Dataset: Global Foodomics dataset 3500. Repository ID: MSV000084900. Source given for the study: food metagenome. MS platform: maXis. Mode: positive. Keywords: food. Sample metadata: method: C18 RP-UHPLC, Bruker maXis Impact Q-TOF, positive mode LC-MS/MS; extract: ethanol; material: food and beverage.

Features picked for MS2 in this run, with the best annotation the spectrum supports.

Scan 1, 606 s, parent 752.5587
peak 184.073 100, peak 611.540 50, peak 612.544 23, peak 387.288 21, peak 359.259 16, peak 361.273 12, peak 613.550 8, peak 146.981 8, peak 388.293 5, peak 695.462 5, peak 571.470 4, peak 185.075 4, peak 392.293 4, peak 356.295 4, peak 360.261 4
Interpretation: Ion formula C43H79NO7P+; adduct and structure open. Likely class: Glycerophospholipids. Confidence 0.92.
Peaks:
- 356.295: C24H38NO+
- 361.273: C23H37O3+
- 387.288: C25H39O3+
- 571.470: C37H63O4+ (C6H16NO3P lost)
- 611.540: C41H71O3+ (C2H8NO4P lost)

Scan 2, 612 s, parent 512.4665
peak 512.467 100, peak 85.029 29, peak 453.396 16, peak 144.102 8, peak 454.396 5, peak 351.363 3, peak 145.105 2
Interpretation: CAR 24:0, C31H61NO4, [M+H]+; acylcarnitine by its class-specific fragments.
Peaks:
- 85.029: C4H5O2+
- 144.102: C7H14NO2+
- 351.363: C24H47O+ (C7H15NO3 lost)
- 512.467: C31H62NO4+ precursor

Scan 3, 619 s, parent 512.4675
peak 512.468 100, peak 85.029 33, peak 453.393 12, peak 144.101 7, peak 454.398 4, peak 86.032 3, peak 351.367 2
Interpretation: Fragments are those of a acylcarnitine. Mass fits CAR 24:0, C31H61NO4, as [M+H]+.
Peaks:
- 85.029: C4H5O2+
- 144.101: C7H14NO2+
- 453.393: C28H53O4+ (C3H9N lost)
- 512.468: C31H62NO4+ precursor
